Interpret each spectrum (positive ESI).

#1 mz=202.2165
strong (>30%): 202.217 [C12H28NO+ (precursor)]
medium (5-30%): 57.070 [C4H9+] 62.061 [C2H8NO+] 102.091 [C5H12NO+]
weak (<5%): 64.933
Identity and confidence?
Ion formula C12H28NO+; adduct and structure open. RT 260 s.

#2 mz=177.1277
strong (>30%): 119.049 [C8H7O+ (C4H10 lost)] 177.127 [C12H17O+ (precursor)]
medium (5-30%): 58.066 79.055 [C6H7+ (C6H10O lost)] 80.002 88.022 91.054 [C7H7+ (C5H10O lost)] 93.070 [C7H9+ (C5H8O lost)] 105.070 [C8H9+ (C4H8O lost)] 107.086 [C8H11+ (C4H6O lost)] 119.086 [C9H11+ (C3H6O lost)] 121.101 [C9H13+ (C3H4O lost)] 124.949 131.086 [C10H11+ (C2H6O lost)] 133.102 [C10H13+ (C2H4O lost)] 135.081 [C9H11O+ (C3H6 lost)] 135.117 [C10H15+ (C2H2O lost)] 146.961 149.133 [C11H17+ (CO lost)] 159.117 [C12H15+ (H2O lost)] 166.809
Best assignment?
Ion formula C12H17O+; adduct and structure open. RT 271 s.

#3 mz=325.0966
strong (>30%): 108.044 [C6H6NO+] 142.061 [C5H8N3O2+] 156.012 [C6H6NO2S+] 325.098 [C13H17N4O4S+ (precursor)]
medium (5-30%): 92.050 [C6H6N+] 139.887 170.093 [C7H12N3O2+] 199.104 278.821 297.066 [C11H13N4O4S+ (C2H4 lost)] 316.695
weak (<5%): 235.848
What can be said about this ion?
C13H17N4O4S+; most likely C13H16N4O4S as [M+H]+. No structure assigned. Likely class: Benzene and substituted derivatives. RT 244 s.
Possible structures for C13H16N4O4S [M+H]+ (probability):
- CCOc1nc(NS(=O)(=O)c2ccc(N)cc2)cc(OC)n1 (in silico) 0.09
- CCOc1cc(NS(=O)(=O)c2ccc(N)cc2)nc(OC)n1 (in silico) 0.05
- CCOc1cc(OC)nc(NS(=O)(=O)c2ccc(N)cc2)n1 (in silico) 0.03
- other 0.83

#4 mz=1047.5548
strong (>30%): 70.065 [C4H8N+] 183.149 [C10H19N2O+] 339.203
medium (5-30%): 84.044 [C4H6NO+] 86.097 [C5H12N+] 101.071 [C4H9N2O+] 120.081 [C8H10N+] 171.077 [C7H11N2O3+] 172.108 [C7H14N3O2+] 200.103 [C8H14N3O3+] 211.144 219.080 228.171 [C11H22N3O2+] 247.075 344.128 347.171 410.240
weak (<5%): 104.053 [C4H10NS+] 155.081 [C7H11N2O2+] 167.082 219.113 233.164
Which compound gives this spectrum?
Ion formula C49H79N10O13S+; adduct and structure open. RT 259 s.

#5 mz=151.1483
strong (>30%): 95.086 [C7H11+ (C4H8 lost)] 109.101 [C8H13+ (C3H6 lost)] 151.148 [C11H19+ (precursor)]
medium (5-30%): 57.070 [C4H9+ (C7H10 lost)] 67.055 [C5H7+ (C6H12 lost)] 81.070 [C6H9+ (C5H10 lost)] 123.117 [C9H15+ (C2H4 lost)]
weak (<5%): 69.070 79.063 105.070 109.065 110.104 113.994 123.080
Annotation?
Ion formula C11H19+; adduct and structure open. RT 284 s.

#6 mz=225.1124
strong (>30%): 123.044 [C7H7O2+] 179.107 [C11H15O2+ (CH2O2 lost)] 225.112 [C12H17O4+ (precursor)]
medium (5-30%): 81.034 [C5H5O+] 180.109
weak (<5%): 50.957 101.936 176.166
Which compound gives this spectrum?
C12H17O4+; most likely C12H16O4 as [M+H]+. No structure assigned. RT 268 s.

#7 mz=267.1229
strong (>30%): 107.049 [C7H7O+] 267.122 [C14H19O5+ (precursor)]
medium (5-30%): 55.055 [C4H7+] 71.049 [C4H7O+] 83.049 [C5H7O+] 101.060 [C5H9O2+] 121.065 [C8H9O+]
weak (<5%): 108.053 149.061 172.811 180.874
What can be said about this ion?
Level 3: related to the [M+H-H2O]+ ion of Phomopsolid B, CC=C(C)C(=O)OC1C=CC(=O)OC1C=CC(O)C(C)O, with -C (-12.0000 Da). That gives C14H19O5+. Treat the relationship as a lead only. RT 317 s.

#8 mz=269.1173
strong (>30%): 175.075 [C11H11O2+ (C6H6O lost)] 251.107 [C17H15O2+ (H2O lost)] 269.117 [C17H17O3+ (precursor)]
medium (5-30%): 107.049 [C7H7O+] 121.065 [C8H9O+] 227.108 [C15H15O2+ (C2H2O lost)]
weak (<5%): 50.066 93.007 119.049 163.076 [C10H11O2+] 176.079 176.907 247.875
Which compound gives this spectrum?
Ion formula C17H17O3+; adduct and structure open. RT 246 s.
Possible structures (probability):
- Diphenolic acid, CC(CCC(=O)O)(c1ccc(O)cc1)c1ccc(O)cc1 as [M+H-H2O]+ 0.29
- CC(=O)C(=Cc1ccc(O)cc1)Cc1ccc(O)cc1 as [M+H]+ 0.06
- other 0.65

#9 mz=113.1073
strong (>30%): 70.065 [C4H8N+ (C2H5N lost)] 96.081 [C6H10N+ (NH3 lost)] 113.107 [C6H13N2+ (precursor)]
medium (5-30%): 57.070 [C4H9+ (C2H4N2 lost)] 58.066 [C3H8N+ (C3H5N lost)] 71.930 72.081 [C4H10N+ (C2H3N lost)] 72.937 79.054 90.948
weak (<5%): 56.050 [C3H6N+ (C3H7N lost)] 59.061 62.949 67.055 [C5H7+ (CH6N2 lost)] 85.076 92.994 97.084
Best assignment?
C6H13N2+; most likely C6H12N2 as [M+H]+. No structure assigned. RT 333 s.

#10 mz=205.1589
strong (>30%): 149.096 [C10H13O+ (C4H8 lost)] 205.159 [C14H21O+ (precursor)]
medium (5-30%): 71.086 [C5H11+] 91.055 [C7H7+] 91.864 93.070 [C7H9+] 105.070 [C8H9+] 107.086 [C8H11+ (C6H10O lost)] 119.085 [C9H11+ (C5H10O lost)] 121.101 [C9H13+ (C5H8O lost)] 131.086 [C10H11+ (C4H10O lost)] 135.080 [C9H11O+ (C5H10 lost)] 145.102 [C11H13+ (C3H8O lost)] 187.149 [C14H19+ (H2O lost)]
weak (<5%): 119.037
What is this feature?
Ion formula C14H21O+; adduct and structure open. RT 262 s.

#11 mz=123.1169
strong (>30%): 81.070 [C6H9+ (C3H6 lost)] 123.117 [C9H15+ (precursor)]
medium (5-30%): 57.070 [C4H9+ (C5H6 lost)] 67.055 [C5H7+ (C4H8 lost)] 69.070 [C5H9+ (C4H6 lost)] 79.054 [C6H7+ (C3H8 lost)] 95.086 [C7H11+ (C2H4 lost)]
weak (<5%): 82.073
Identity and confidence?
Ion formula C9H15+; adduct and structure open. RT 285 s.

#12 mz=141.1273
strong (>30%): 71.049 [C4H7O+ (C5H10 lost)] 71.086 [C5H11+ (C4H6O lost)] 99.080 [C6H11O+ (C3H6 lost)] 141.127 [C9H17O+ (precursor)]
medium (5-30%): 67.054 [C5H7+ (C4H10O lost)] 72.937 81.070 [C6H9+ (C3H8O lost)] 90.948 95.086 [C7H11+ (C2H6O lost)] 113.964 131.974
weak (<5%): 55.055 56.943 67.032 70.066 72.081 85.065 [C5H9O+ (C4H8 lost)] 95.049 96.081 98.097 108.958 135.956
What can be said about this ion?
Ion formula C9H17O+; adduct and structure open. May be an in-source fragment. RT 253 s.

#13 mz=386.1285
strong (>30%): 105.070 [C8H9+] 386.128 [C18H20N5O3S+ (precursor)]
medium (5-30%): 229.109 [C12H13N4O+] 230.117 231.124 [C12H15N4O+]
weak (<5%): 53.998 54.038 63.973 68.936 156.012 [C6H6NO2S+] 159.956 207.991
Identity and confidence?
C18H20N5O3S+; most likely C18H19N5O3S as [M+H]+. No structure assigned. RT 308 s.

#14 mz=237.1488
strong (>30%): 135.080 [C9H11O+] 137.096 [C9H13O+] 191.143 [C13H19O+ (CH2O2 lost)] 193.159 [C13H21O+ (CO2 lost)] 237.149 [C14H21O3+ (precursor)]
medium (5-30%): 57.070 [C4H9+] 74.931 83.086 [C6H11+] 107.086 [C8H11+] 109.065 [C7H9O+] 109.101 [C8H13+] 119.086 [C9H11+] 121.101 [C9H13+] 123.117 [C9H15+] 135.117 [C10H15+] 149.133 [C11H17+ (C3H4O3 lost)] 151.112 [C10H15O+ (C4H6O2 lost)] 151.148 [C11H19+ (C3H2O3 lost)] 173.133 [C13H17+ (CH2O2 + H2O lost)] 175.148 [C13H19+ (CH2O3 lost)] 177.128 [C12H17O+ (C2H4O2 lost)] 219.138 [C14H19O2+ (H2O lost)]
What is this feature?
Ion formula C14H21O3+; adduct and structure open. RT 284 s.

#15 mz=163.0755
strong (>30%): 105.034 [C7H5O+ (C3H6O lost)]
medium (5-30%): 69.034 [C4H5O+ (C6H6O lost)] 85.029 [C4H5O2+ (C6H6 lost)] 163.075 [C10H11O2+ (precursor)]
weak (<5%): 101.024 127.039 145.037
Identity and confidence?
C10H11O2+; most likely C10H10O2 as [M+H]+. No structure assigned. RT 390 s.
Possible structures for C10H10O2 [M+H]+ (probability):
- Benzoylacetone, CC(=O)CC(=O)c1ccccc1 0.44
- 1-(7-methoxycyclohepta-1,3,4,6-tetraen-1-yl)ethanone, COC1=CC=C=CC=C1C(C)=O 0.08
- Allyl benzoate, C=CCOC(=O)c1ccccc1 0.06
- other 0.42

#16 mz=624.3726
strong (>30%): 70.065 [C4H8N+] 72.081 [C4H10N+] 169.134 [C9H17N2O+] 197.129 [C10H17N2O2+] 296.197 [C15H26N3O3+]
medium (5-30%): 84.044 [C4H6NO+] 86.097 [C5H12N+] 140.071 [C7H10NO2+] 155.117 171.150 [C9H19N2O+] 184.109 [C8H14N3O2+] 185.093 [C8H13N2O3+] 198.133 202.118 [C8H16N3O3+] 212.103 [C9H14N3O3+] 213.087 [C9H13N2O4+] 230.113 [C9H16N3O4+] 292.131 [C15H14N7+] 310.142 [C15H16N7O+] 395.265 409.209 [C19H29N4O6+] 480.281 [C23H38N5O6+]
Best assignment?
C29H50N7O8+; most likely C29H49N7O8 as [M+H]+. No structure assigned. RT 249 s.
Possible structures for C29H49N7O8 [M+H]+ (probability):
- CC(C)C1NC(=O)C(C(C)C)NC(=O)C(C(C)C)NC(=O)C2CCCN2C(=O)C(C(C)O)NC(=O)C(CCC(N)=O)NC1=O (in silico) 0.13
- other 0.87

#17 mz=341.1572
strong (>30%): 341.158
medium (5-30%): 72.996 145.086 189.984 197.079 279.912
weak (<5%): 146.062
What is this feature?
Unknown. RT 247 s.

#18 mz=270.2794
strong (>30%): 158.154 [C9H20NO+] 270.280 [C17H36NO+ (precursor)]
medium (5-30%): 57.071 [C4H9+] 71.086 [C5H11+] 127.065 147.849 186.222 [C12H28N+ (C5H8O lost)] 217.052 265.202
Annotation?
C17H36NO+; most likely C17H35NO as [M+H]+. No structure assigned. RT 465 s.
Possible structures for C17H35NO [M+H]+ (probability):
- N,N-bis(2-ethylhexyl)formamide, CCCCC(CC)CN(C=O)CC(CC)CCCC 0.28
- N,N-dioctylformamide, CCCCCCCCN(C=O)CCCCCCCC 0.06
- N-octylnonanamide, CCCCCCCCNC(=O)CCCCCCCC 0.04
- other 0.62

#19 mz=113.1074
strong (>30%): 70.065 [C4H8N+ (C2H5N lost)] 72.938 96.081 [C6H10N+ (NH3 lost)] 113.107 [C6H13N2+ (precursor)]
medium (5-30%): 57.070 [C4H9+ (C2H4N2 lost)] 58.066 [C3H8N+ (C3H5N lost)] 71.930 72.081 [C4H10N+ (C2H3N lost)] 90.948
weak (<5%): 56.050 [C3H6N+ (C3H7N lost)] 69.070 [C5H9+ (CH4N2 lost)] 71.086 [C5H11+ (CH2N2 lost)] 79.054 94.065 95.985 108.958
Best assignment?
C6H13N2+; most likely C6H12N2 as [M+H]+. No structure assigned. RT 303 s.

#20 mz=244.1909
strong (>30%): 226.181 [C13H24NO2+ (H2O lost)]
medium (5-30%): 55.055 [C4H7+] 57.070 [C4H9+] 74.931 83.086 [C6H11+] 86.097 [C5H12N+] 93.071 95.086 [C7H11+] 163.148 [C12H19+ (CH7NO3 lost)] 180.175 [C12H22N+ (CH2O2 + H2O lost)] 181.159 [C12H21O+ (CH5NO2 lost)]
weak (<5%): 69.094
What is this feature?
C13H26NO3+; most likely C13H25NO3 as [M+H]+. No structure assigned. RT 261 s.
Possible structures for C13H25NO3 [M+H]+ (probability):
- 13-amino-13-oxotridecanoic acid, NC(=O)CCCCCCCCCCCC(=O)O (in silico) 0.21
- other 0.79

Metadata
Species named by the depositors: Bacteria
Mass spectrometer: Q Exactive
Strain: JB232
Project: Cheese culture extracts 20190516
